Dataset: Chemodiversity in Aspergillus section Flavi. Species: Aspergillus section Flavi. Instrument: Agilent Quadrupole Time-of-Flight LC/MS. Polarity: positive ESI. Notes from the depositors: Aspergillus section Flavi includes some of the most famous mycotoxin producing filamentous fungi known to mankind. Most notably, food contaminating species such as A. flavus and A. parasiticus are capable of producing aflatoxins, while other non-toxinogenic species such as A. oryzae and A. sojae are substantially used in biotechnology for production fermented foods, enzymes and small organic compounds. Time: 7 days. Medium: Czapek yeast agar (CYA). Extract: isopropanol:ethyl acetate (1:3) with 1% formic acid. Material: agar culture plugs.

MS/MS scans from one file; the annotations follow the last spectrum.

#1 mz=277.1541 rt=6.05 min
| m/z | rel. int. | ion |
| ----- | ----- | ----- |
| 58.0632 | 11 |  |
| 69.0700 | 79 | C5H9+ |
| 94.0643 | 12 | C6H8N+ |
| 99.0067 | 15 | C4H3O3+ |
| 106.0659 | 10 |  |
| 136.0765 | 16 |  |
| 146.0585 | 18 |  |
| 148.0719 | 8 |  |
| 162.1283 | 100 | C11H16N+ |
| 172.1111 | 8 | C12H14N+ |
| 174.0539 | 20 | C10H8NO2+ |
| 186.1247 | 13 |  |
| 188.1045 | 36 |  |
| 214.0652 | 5 |  |
| 214.1221 | 89 | C14H16NO+ (CH5NO2 lost) |
| 214.8734 | 7 |  |
| 215.1268 | 5 |  |
| 218.1179 | 11 | C13H16NO2+ (C2H5NO lost) |
| 261.1184 | 17 |  |
#2 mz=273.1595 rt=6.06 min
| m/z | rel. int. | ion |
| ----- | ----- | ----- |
| 41.0378 | 13 | C3H5+ |
| 69.0695 | 100 | C5H9+ |
| 118.0647 | 8 | C8H8N+ |
| 130.0647 | 15 | C9H8N+ |
| 143.0733 | 7 |  |
| 144.0801 | 15 | C10H10N+ |
| 146.0599 | 77 | C9H8NO+ |
| 159.0911 | 5 | C10H11N2+ |
| 170.0597 | 5 | C11H8NO+ |
| 188.0698 | 34 | C11H10NO2+ (C5H11N lost) |
| 214.1222 | 20 | C14H16NO+ (C2H5NO lost) |
| 217.0964 | 6 | C12H13N2O2+ (C4H8 lost) |
| 256.1331 | 50 | C16H18NO2+ (NH3 lost) |
#3 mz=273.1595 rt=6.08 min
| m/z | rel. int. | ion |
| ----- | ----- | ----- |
| 41.0384 | 13 |  |
| 69.0694 | 95 | C5H9+ |
| 130.0651 | 23 | C9H8N+ |
| 132.0800 | 6 | C9H10N+ |
| 143.0737 | 15 |  |
| 144.0797 | 11 | C10H10N+ |
| 146.0599 | 100 | C9H8NO+ |
| 156.0799 | 5 | C11H10N+ |
| 159.0915 | 5 | C10H11N2+ |
| 170.0599 | 12 | C11H8NO+ |
| 188.0703 | 57 | C11H10NO2+ (C5H11N lost) |
| 196.1113 | 5 | C14H14N+ (C2H7NO2 lost) |
| 198.1277 | 5 | C14H16N+ (C2H5NO2 lost) |
| 200.0698 | 4 | C12H10NO2+ (C4H11N lost) |
| 200.1429 | 8 | C14H18N+ (C2H3NO2 lost) |
| 214.1233 | 29 |  |
| 217.0982 | 9 |  |
| 256.1325 | 73 | C16H18NO2+ (NH3 lost) |
#4 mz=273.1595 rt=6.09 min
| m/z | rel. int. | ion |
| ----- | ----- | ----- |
| 41.0380 | 81 | C3H5+ |
| 69.0694 | 100 | C5H9+ |
| 91.0543 | 16 | C7H7+ |
| 115.0538 | 10 | C9H7+ |
| 117.0585 | 5 |  |
| 118.0650 | 63 | C8H8N+ |
| 130.0646 | 11 | C9H8N+ |
| 141.0686 | 5 | C11H9+ |
| 142.0647 | 15 | C10H8N+ |
| 143.0726 | 23 | C10H9N+• |
| 144.0803 | 17 | C10H10N+ |
| 146.0598 | 18 | C9H8NO+ |
| 155.0714 | 10 |  |
| 156.0789 | 7 |  |
| 167.0757 | 6 |  |
| 169.0873 | 6 |  |
| 170.0597 | 9 | C11H8NO+ |
| 180.0802 | 4 | C13H10N+ (C3H11NO2 lost) |
| 181.0889 | 25 | C13H11N+• |
| 182.0964 | 5 | C13H12N+ (C3H9NO2 lost) |
| 184.1119 | 6 | C13H14N+ (C3H7NO2 lost) |
| 196.1105 | 10 |  |
#5 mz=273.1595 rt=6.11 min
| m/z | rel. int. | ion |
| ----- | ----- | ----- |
| 69.0697 | 5 | C5H9+ |
| 130.0644 | 5 | C9H8N+ |
| 188.0705 | 24 | C11H10NO2+ (C5H11N lost) |
| 205.0960 | 5 |  |
| 214.1216 | 6 | C14H16NO+ (C2H5NO lost) |
| 217.0969 | 13 |  |
| 256.1333 | 100 | C16H18NO2+ (NH3 lost) |
#6 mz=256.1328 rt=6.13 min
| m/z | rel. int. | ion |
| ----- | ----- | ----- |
| 41.0374 | 62 |  |
| 115.0546 | 100 | C9H7+ |
| 196.1132 | 34 |  |
#7 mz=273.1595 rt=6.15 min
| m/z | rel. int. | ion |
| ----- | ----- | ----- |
| 41.0378 | 18 | C3H5+ |
| 69.0692 | 100 | C5H9+ |
| 118.0637 | 4 |  |
| 119.0857 | 13 | C9H11+ |
| 146.0411 | 8 |  |
| 146.0606 | 42 | C9H8NO+ |
| 158.0591 | 23 | C10H8NO+ |
| 158.0837 | 6 |  |
| 188.0703 | 50 | C11H10NO2+ (C5H11N lost) |
| 196.1138 | 15 |  |
| 200.0701 | 18 | C12H10NO2+ (C4H11N lost) |
| 200.1410 | 9 |  |
| 214.1227 | 31 | C14H16NO+ (C2H5NO lost) |
| 256.1315 | 48 | C16H18NO2+ (NH3 lost) |
#8 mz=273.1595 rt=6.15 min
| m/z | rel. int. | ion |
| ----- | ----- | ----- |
| 41.0373 | 45 |  |
| 69.0698 | 100 | C5H9+ |
| 74.0235 | 22 | C2H4NO2+ |
| 91.0536 | 20 | C7H7+ |
| 91.0741 | 10 | C4H11O2+ |
| 118.0646 | 62 | C8H8N+ |
| 127.0523 | 13 |  |
| 130.0648 | 14 | C9H8N+ |
| 132.0789 | 8 |  |
| 140.0479 | 16 |  |
| 142.0633 | 9 |  |
| 143.0727 | 6 |  |
| 146.0605 | 21 | C9H8NO+ |
| 154.0637 | 20 | C11H8N+ |
| 158.0598 | 26 | C10H8NO+ |
| 170.0590 | 14 | C11H8NO+ |
| 181.0885 | 12 | C13H11N+• |
| 205.9720 | 13 |  |
#9 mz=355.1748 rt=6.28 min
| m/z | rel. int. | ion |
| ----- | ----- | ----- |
| 55.0182 | 6 | C3H3O+ |
| 81.0692 | 14 | C6H9+ |
| 95.0850 | 12 | C7H11+ |
| 137.1317 | 100 | C10H17+ |
| 141.0909 | 5 | C8H13O2+ |
| 159.0263 | 6 |  |
| 161.1313 | 11 | C12H17+ |
| 171.0313 | 5 |  |
| 173.0937 | 5 |  |
| 179.1420 | 7 | C12H19O+ |
| 195.0277 | 6 | C9H7O5+ |
| 199.0593 | 5 | C9H11O5+ |
| 201.0354 | 5 |  |
| 213.0360 | 7 |  |
| 227.1032 | 5 |  |
| 237.0737 | 5 |  |
| 263.0869 | 5 |  |
| 289.1412 | 5 |  |
| 307.1522 | 7 | C17H23O5+ (CH4O2 lost) |
| 319.1526 | 25 | C18H23O5+ (2 H2O lost) |
| 337.1661 | 4 |  |
| 355.1736 | 10 | C18H27O7+ precursor |
#10 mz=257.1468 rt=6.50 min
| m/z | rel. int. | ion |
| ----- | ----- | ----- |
| 52.9989 | 7 | CH2NaO+ |
| 81.0549 | 51 |  |
| 96.0783 | 87 | C4H11NNa+ |
| 140.0674 | 100 | C5H11NNaO2+ |
| 140.1003 | 4 |  |
| 213.2153 | 10 |  |
#11 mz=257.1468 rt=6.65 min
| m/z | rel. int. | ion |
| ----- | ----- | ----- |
| 79.0533 | 25 | C6H7+ |
| 81.0541 | 100 |  |
| 96.0779 | 72 | C4H11NNa+ |
| 97.0838 | 29 |  |
| 140.0682 | 68 | C5H11NNaO2+ |
| 140.1543 | 7 |  |
| 152.9878 | 18 |  |
| 164.9603 | 14 |  |
#12 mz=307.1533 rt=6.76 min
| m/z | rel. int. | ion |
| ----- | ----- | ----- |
| 67.0539 | 20 | C5H7+ |
| 69.0694 | 31 | C5H9+ |
| 81.0705 | 40 | C6H9+ |
| 83.0723 | 21 |  |
| 93.0698 | 50 | C7H9+ |
| 107.0843 | 58 | C8H11+ |
| 109.1012 | 15 | C8H13+ |
| 111.0436 | 12 | C6H7O2+ |
| 119.0494 | 16 | C8H7O+ |
| 119.0861 | 34 | C9H11+ |
| 131.0834 | 20 |  |
| 133.0626 | 20 |  |
| 135.1164 | 100 | C10H15+ |
| 139.0021 | 36 |  |
| 149.0235 | 13 | C8H5O3+ |
| 167.0328 | 23 | C8H7O4+ |
| 170.1894 | 14 |  |
| 175.0371 | 30 |  |
| 177.0551 | 40 | C10H9O3+ |
| 217.0518 | 17 |  |
| 221.1170 | 13 | C13H17O3+ (C4H6O2 lost) |
| 245.1177 | 18 |  |
#13 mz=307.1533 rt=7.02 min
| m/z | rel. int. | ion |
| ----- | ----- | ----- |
| 71.0478 | 13 |  |
| 81.0698 | 31 | C6H9+ |
| 85.0640 | 28 | C5H9O+ |
| 95.0849 | 15 | C7H11+ |
| 107.0847 | 10 | C8H11+ |
| 109.1004 | 11 | C8H13+ |
| 119.0847 | 41 | C9H11+ |
| 135.1165 | 100 | C10H15+ |
| 139.0025 | 25 |  |
| 149.1330 | 18 | C11H17+ |
| 167.0326 | 12 | C8H7O4+ |
| 177.0539 | 13 | C10H9O3+ |
| 179.0346 | 17 |  |
| 179.0706 | 11 | C10H11O3+ |
| 203.0699 | 12 | C12H11O3+ |
| 215.0703 | 20 |  |
| 231.1006 | 13 | C14H15O3+ (C3H8O2 lost) |
| 253.1204 | 13 |  |
| 259.1320 | 11 | C16H19O3+ (CH4O2 lost) |
| 271.1322 | 45 | C17H19O3+ (2 H2O lost) |
| 289.1444 | 14 |  |
| 307.1532 | 23 | C17H23O5+ precursor |
#14 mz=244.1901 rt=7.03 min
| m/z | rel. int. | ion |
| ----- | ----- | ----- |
| 41.0369 | 28 |  |
| 43.0168 | 26 | C2H3O+ |
| 43.0535 | 71 | C3H7+ |
| 44.0123 | 36 | CH2NO+ |
| 55.0538 | 100 | C4H7+ |
| 57.0692 | 7 | C4H9+ |
| 69.0686 | 52 |  |
| 72.0833 | 6 |  |
| 77.0392 | 32 | C6H5+ |
| 79.0526 | 27 |  |
| 81.0697 | 37 | C6H9+ |
| 83.0488 | 33 | C5H7O+ |
| 83.0843 | 24 | C6H11+ |
| 95.0857 | 21 | C7H11+ |
| 97.0644 | 25 | C6H9O+ |
| 120.9500 | 13 |  |
| 168.9276 | 7 |  |
#15 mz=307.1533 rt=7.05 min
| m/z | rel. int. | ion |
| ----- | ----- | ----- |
| 85.0635 | 36 |  |
| 93.0702 | 15 | C7H9+ |
| 95.0479 | 13 | C6H7O+ |
| 95.0848 | 21 | C7H11+ |
| 105.0701 | 23 | C8H9+ |
| 107.0851 | 48 | C8H11+ |
| 109.1008 | 18 | C8H13+ |
| 119.0851 | 24 | C9H11+ |
| 123.1172 | 16 | C9H15+ |
| 135.1167 | 100 | C10H15+ |
| 165.0543 | 15 | C9H9O3+ |
| 177.0547 | 24 | C10H9O3+ |
| 178.1301 | 12 |  |
| 179.0687 | 22 |  |
| 203.0716 | 24 |  |
| 215.0688 | 24 |  |
| 231.0996 | 11 |  |
| 245.1168 | 11 | C15H17O3+ (C2H6O2 lost) |
| 259.1315 | 32 | C16H19O3+ (CH4O2 lost) |
| 271.1325 | 58 | C17H19O3+ (2 H2O lost) |
| 289.1436 | 11 | C17H21O4+ (H2O lost) |
| 307.1548 | 17 | C17H23O5+ precursor |
#16 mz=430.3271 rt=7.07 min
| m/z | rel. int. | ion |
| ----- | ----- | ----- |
| 86.0962 | 90 | C5H12N+ |
| 120.0648 | 4 | C4H10NO3+ |
| 170.1905 | 100 | C11H24N+ |
| 215.1366 | 7 |  |
| 233.1490 | 7 | C10H21N2O4+ |
| 283.2743 | 47 | C17H35N2O+ |
#17 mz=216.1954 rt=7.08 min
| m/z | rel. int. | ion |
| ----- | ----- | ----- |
| 41.0380 | 83 | C3H5+ |
| 43.0538 | 66 | C3H7+ |
| 53.0377 | 8 | C4H5+ |
| 55.0540 | 100 | C4H7+ |
| 57.0693 | 26 | C4H9+ |
| 67.0535 | 5 | C5H7+ |
| 69.0689 | 24 | C5H9+ |
#18 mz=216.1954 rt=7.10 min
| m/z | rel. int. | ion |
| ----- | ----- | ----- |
| 43.0534 | 7 | C3H7+ |
| 55.0538 | 42 | C4H7+ |
| 69.0693 | 45 | C5H9+ |
| 83.0852 | 19 | C6H11+ |
| 97.1008 | 21 | C7H13+ |
| 170.1904 | 100 | C11H24N+ (CH2O2 lost) |
#19 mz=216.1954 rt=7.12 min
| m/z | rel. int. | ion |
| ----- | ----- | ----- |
| 43.0534 | 4 | C3H7+ |
| 44.0485 | 8 | C2H6N+ |
| 55.0543 | 19 | C4H7+ |
| 67.0543 | 8 | C5H7+ |
| 69.0699 | 16 | C5H9+ |
| 83.0856 | 15 | C6H11+ |
| 97.1017 | 11 | C7H13+ |
| 170.1902 | 100 | C11H24N+ (CH2O2 lost) |
#20 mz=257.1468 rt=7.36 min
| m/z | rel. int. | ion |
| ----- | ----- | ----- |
| 96.0783 | 100 | C4H11NNa+ |
| 140.0674 | 22 | C5H11NNaO2+ |
| 170.0602 | 8 |  |
| 177.1152 | 9 |  |
| 195.9709 | 15 |  |

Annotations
1 (277.1541): Ion formula C15H21N2O3+; adduct and structure open.
2 (273.1595): Ion C16H21N2O2+, likely [M+H]+ of C16H20N2O2; structure open.
Structure candidates for C16H20N2O2 [M+H]+, most likely first: 2-amino-3-[1-(3-methylbut-2-enyl)indol-3-yl]propanoic acid, CC(C)=CCn1cc(CC(N)C(=O)O)c2ccccc21 0.05; CC(C)=CCc1cccc2[nH]cc(CC(N)C(=O)O)c12 0.04; 7-(3-methylbut-2-enyl)-tryptophan, CC(C)=CCc1cccc2c(CC(N)C(=O)O)c[nH]c12 0.03; R-n-dmat, C=CC(C)(C)n1cc(CC(N)C(=O)O)c2ccccc21 0.03; other 0.85
3 (273.1595): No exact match. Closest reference: *NC(Cc1c[nH]c2ccccc12)C(=O)O with * = one 8:1 alkyl chain ([M+H]+ 315.2067), shifted by -42.0470 (-C3H6). (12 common, 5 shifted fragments) That gives C16H20N2O2 ([M+H]+). Treat the relationship as a lead only.
4 (273.1595): Ion formula C16H21N2O2+; adduct and structure open.
Structure candidates for C16H20N2O2 [M+H]+, most likely first: 2-amino-3-[1-(3-methylbut-2-enyl)indol-3-yl]propanoic acid, CC(C)=CCn1cc(CC(N)C(=O)O)c2ccccc21 0.04; R-n-dmat, C=CC(C)(C)n1cc(CC(N)C(=O)O)c2ccccc21 0.04; CC(C)=CCc1cccc2[nH]cc(CC(N)C(=O)O)c12 0.04; other 0.88
5 (273.1595): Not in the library, but it fragments like Tryptophan butyl ester (CCCCOC(=O)C(N)Cc1c[nH]c2ccccc12) offset by +12.0000 = +C. (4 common, 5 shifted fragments) Formula C16H20N2O2, [M+H]+. The link is tentative.
6 (256.1328): Ion formula C16H18NO2+; adduct and structure open. This ion alone may not settle the call. (p = 0.98)
7 (273.1595): Ion C16H21N2O2+, likely [M+H]+ of C16H20N2O2; structure open.
Structure candidates for C16H20N2O2 [M+H]+, most likely first: 2-amino-3-[1-(3-methylbut-2-enyl)indol-3-yl]propanoic acid, CC(C)=CCn1cc(CC(N)C(=O)O)c2ccccc21 0.05; CC(C)=CCc1cccc2[nH]cc(CC(N)C(=O)O)c12 0.04; 7-(3-methylbut-2-enyl)-tryptophan, CC(C)=CCc1cccc2c(CC(N)C(=O)O)c[nH]c12 0.03; R-n-dmat, C=CC(C)(C)n1cc(CC(N)C(=O)O)c2ccccc21 0.03; other 0.85
8 (273.1595): Ion formula C16H21N2O2+; adduct and structure open.
Structure candidates for C16H20N2O2 [M+H]+, most likely first: 2-amino-3-[1-(3-methylbut-2-enyl)indol-3-yl]propanoic acid, CC(C)=CCn1cc(CC(N)C(=O)O)c2ccccc21 0.04; R-n-dmat, C=CC(C)(C)n1cc(CC(N)C(=O)O)c2ccccc21 0.04; CC(C)=CCc1cccc2[nH]cc(CC(N)C(=O)O)c12 0.04; other 0.88
9 (355.1748): Tentative composition C18H27O7+.
10 (257.1468): Ion formula C10H22N2NaO4+; adduct and structure open. (p = 0.98)
11 (257.1468): Ion formula C10H22N2NaO4+; adduct and structure open.
12 (307.1533): Ion formula C17H23O5+; adduct and structure open.
13 (307.1533): Ion formula C17H23O5+; adduct and structure open. (p = 1.00)
14 (244.1901): Ion C13H26NO3+, likely [M+H]+ of C13H25NO3; structure open.
Structure candidates for C13H25NO3 [M+H]+, most likely first: 13-amino-13-oxotridecanoic acid, NC(=O)CCCCCCCCCCCC(=O)O (in silico) 0.14; other 0.86
15 (307.1533): Ion formula C17H23O5+; adduct and structure open. (p = 1.00)
16 (430.3271): Tentative composition C22H44N3O5+. (p = 0.71)
17 (216.1954): Ion formula C12H26NO2+; adduct and structure open. (p = 1.00)
18 (216.1954): Ion C12H26NO2+, likely [M+H]+ of C12H25NO2; structure open. (p = 0.98).
Structure candidates for C12H25NO2 [M+H]+, most likely first: 2-aminododecanoic acid, CCCCCCCCCCC(N)C(=O)O 0.46; CC(C)CCCCCCCC(N)C(=O)O (in silico) 0.08; other 0.46
19 (216.1954): Ion C12H26NO2+, likely [M+H]+ of C12H25NO2; structure open. Class: Carboxylic acids and derivatives. (p = 0.98).
Structure candidates for C12H25NO2 [M+H]+, most likely first: 2-aminododecanoic acid, CCCCCCCCCCC(N)C(=O)O 0.46; CC(C)CCCCCCCC(N)C(=O)O (in silico) 0.08; other 0.46
20 (257.1468): Ion formula C10H22N2NaO4+; adduct and structure open. (p = 0.97)
